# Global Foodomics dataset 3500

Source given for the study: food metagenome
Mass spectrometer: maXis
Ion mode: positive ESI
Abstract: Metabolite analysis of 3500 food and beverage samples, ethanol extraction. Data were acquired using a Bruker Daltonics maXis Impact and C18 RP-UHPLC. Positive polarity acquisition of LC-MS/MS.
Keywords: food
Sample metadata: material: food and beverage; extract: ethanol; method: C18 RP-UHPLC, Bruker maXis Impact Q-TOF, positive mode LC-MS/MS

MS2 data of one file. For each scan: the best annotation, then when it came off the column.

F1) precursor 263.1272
TALL, 30-100%: 233.0800 [C13H13O4+ loss of C2H6] / 206.0933 [C12H14O3+•] / 191.0688 [C11H11O3+ loss of C4H8O]
MEDIUM, 5-30%: 221.1154 [C13H17O3+ loss of C2H2O] / 218.0553 / 215.0661 / 207.0967 / 205.0846 [C12H13O3+ loss of C3H6O] / 192.0747 / 190.0611 / 189.0914 [C12H13O2+ loss of C3H6O2] / 175.0725 / 174.0664 [C11H10O2+•] / 173.0593 [C11H9O2+ loss of C4H10O2] / 161.0963 [C11H13O+] / 157.0637 [C11H9O+] / 145.0642 [C10H9O+] / 128.0607
-> Level 3: C15H18O4 | [M+H]+ | Ethanone, 1-(5,8-dimethoxy-2,2-dimethyl-2H-1-benzopyran-6-yl)- or isomer | COc1cc(C(C)=O)c(OC)c2c1OC(C)(C)C=C2. (Organoheterocyclic compounds / Benzopyrans). It comes off at 6.1 min.

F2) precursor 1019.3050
TALL, 30-100%: 309.0966 [C15H17O7+] / 147.0435 [C9H7O2+]
MEDIUM, 5-30%: 434.1149 / 433.1125 [C21H21O10+] / 310.1013 / 291.0861 [C15H15O6+] / 287.0549 [C15H11O6+] / 165.0534 [C9H9O3+] / 148.0468 / 129.0535 [C6H9O3+]
SHORT, 0-5%: 441.1393 / 435.1187 / 311.1013 / 288.0582 / 279.0852 / 261.0766 / 127.0381 / 85.0290
-> The ion is C47H55O25+. Likely class: Flavonoids. It comes off at 4.5 min.

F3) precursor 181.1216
TALL, 30-100%: 181.1213 [precursor] / 163.1114 [C11H15O+ loss of H2O] / 145.1009 [C11H13+ loss of 2 H2O] / 135.1163 [C10H15+ loss of CH2O2] / 121.1001 [C9H13+ loss of C2H4O2] / 119.0849 [C9H11+ loss of C2H6O2] / 107.0849 [C8H11+ loss of C3H6O2] / 105.0695 [C8H9+ loss of C3H8O2] / 93.0695 [C7H9+ loss of C4H8O2] / 91.0541 [C7H7+ loss of C4H10O2]
MEDIUM, 5-30%: 148.0882 / 139.0754 [C8H11O2+ loss of C3H6] / 130.0777 [C10H10+•] / 121.0645 [C8H9O+ loss of C3H8O] / 120.0900 / 95.0854 [C7H11+ loss of C4H6O2] / 81.0690 [C6H9+] / 79.0550 [C6H7+]
-> Level 3: C11H16O2 | [M+H]+ | Dihydroactinidiolide or isomer | CC1(C)CCCC2(C)OC(=O)C=C12. Class: Benzofurans. It comes off at 5.1 min.

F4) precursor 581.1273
TALL, 30-100%: 261.0385 [C13H9O6+] / 139.0388
MEDIUM, 5-30%: 579.2173 / 443.0943 [C22H19O10+] / 287.0539 [C15H11O6+] / 285.0388 [C15H9O6+] / 275.0556 [C14H11O6+] / 273.0388 [C14H9O6+] / 262.0417 / 233.0427 [C12H9O5+] / 163.0384 [C9H7O3+] / 154.0178 / 153.0177 [C7H5O4+] / 140.0415
SHORT, 0-5%: 411.0682 [C21H15O9+] / 257.0413 / 229.0480 [C13H9O4+] / 181.0465
-> C29H25O13+; most likely C29H24O13 as [M+H]+. No structure assigned. It comes off at 4.4 min.
Chance of each structure for C29H24O13 [M+H]+: 0.27 O=C1C(O)=CC2(C3Oc4cc(O)cc(O)c4CC3O)Oc3c(O)c(O)cc(C4Oc5cc(O)cc(O)c5CC4O)c3C12; 0.09 O=c1cc(C2Oc3cc(O)cc(O)c3CC2O)cc2c(C3Oc4cc(O)cc(O)c4CC3O)c(O)c(O)c(O)c2c1O; 0.06 O=C1C(C2Oc3cc(O)cc(O)c3CC2O)=CC2c3c(C4Oc5cc(O)cc(O)c5CC4O)cc(O)c(O)c3OC12O; 0.06 O=c1c(O)c(O)c(C2Oc3cc(O)cc(O)c3CC2O)cc2c(C3Oc4cc(O)cc(O)c4CC3O)cc(O)c(O)c12; 0.52 not listed

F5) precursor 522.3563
TALL, 30-100%: 184.0724 [C5H15NO4P+]
MEDIUM, 5-30%: 522.3552 [precursor] / 504.3463 [C26H51NO6P+ loss of H2O] / 185.0765 / 104.1065 [C5H14NO+]
-> The ion is C26H53NO7P+. Likely class: Glycerophospholipids. It comes off at 7.2 min.

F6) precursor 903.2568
TALL, 30-100%: 309.0965 [C15H17O7+] / 303.0495 [C15H11O7+] / 147.0433 [C9H7O2+]
MEDIUM, 5-30%: 449.1085 / 310.1001 / 304.0533 / 291.0861 [C15H15O6+] / 165.0538 [C9H9O3+] / 148.0465 / 129.0542 [C6H9O3+]
SHORT, 0-5%: 455.1530 / 450.1103 / 292.0918 / 127.0380 / 119.0484 / 85.0286
-> The ion is C42H47O22+. Likely class: Flavonoids. It comes off at 4.4 min.

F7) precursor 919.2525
TALL, 30-100%: 319.0446 [C15H11O8+] / 309.0956 [C15H17O7+] / 147.0434 [C9H7O2+]
MEDIUM, 5-30%: 466.1010 / 465.1008 [C21H21O12+] / 325.0876 / 320.0409 / 310.1021 / 303.0476 [C15H11O7+] / 291.0856 [C15H15O6+] / 165.0553 / 163.0350 / 148.0466 / 139.0384 / 129.0533 [C6H9O3+] / 119.0477 [C8H7O+]
SHORT, 0-5%: 455.1546 [C21H27O11+] / 127.0405
-> The ion is C42H47O23+. Likely class: Flavonoids. It comes off at 4.3 min.

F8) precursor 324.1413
TALL, 30-100%: 277.1405 / 155.0311 [C5H8NaO4+] / 123.1168 [C9H15+] / 115.0371 [C3H8NaO3+] / 81.0699 [C6H9+]
MEDIUM, 5-30%: 279.1234 / 278.1449 / 124.1194 / 101.0239 [C4H5O3+] / 95.0848 [C7H11+] / 79.0530 [C6H7+]
-> C14H23NNaO6+; most likely C14H23NO6 as [M+Na]+. No structure assigned. Likely class: Fatty Acyls. It comes off at 6.3 min.

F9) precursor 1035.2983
TALL, 30-100%: 309.0966 [C15H17O7+] / 303.0495 [C15H11O7+] / 147.0434 [C9H7O2+]
MEDIUM, 5-30%: 450.1097 / 449.1081 [C21H21O11+] / 310.0999 / 304.0531 / 291.0853 [C15H15O6+] / 165.0530 [C9H9O3+] / 148.0462 / 129.0543 [C6H9O3+]
SHORT, 0-5%: 455.1601 / 441.1393 / 279.0865 [C14H15O6+] / 261.0771 / 119.0485 / 85.0290
-> The ion is C47H55O26+. Likely class: Flavonoids. It comes off at 4.4 min.

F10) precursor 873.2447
TALL, 30-100%: 309.0959 [C15H17O7+] / 287.0556 [C15H11O6+] / 147.0431 [C9H7O2+]
MEDIUM, 5-30%: 310.0970 / 291.0851 [C15H15O6+] / 288.0579 / 165.0546 [C9H9O3+] / 148.0454 / 139.0393
SHORT, 0-5%: 391.0820 / 292.0900 / 261.0796 [C7H17O10+] / 153.0199 / 149.0555 / 129.0528 / 127.0366 / 119.0482 [C8H7O+] / 85.0287
-> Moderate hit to camellikaempferoside A, CC1OC(OCC2OC(Oc3c(-c4ccc(O)cc4)oc4cc(O)cc(O)c4c3=O)C(OC(=O)C=Cc3ccc(O)cc3)C(OC3OCC(O)C(O)C3O)C2O)C(O)C(O)C1O; C41H44O21 as [M+H]+. The formula is firmer than the structure. Class: Phenylpropanoids and polyketides > Flavonoids. It comes off at 4.6 min.
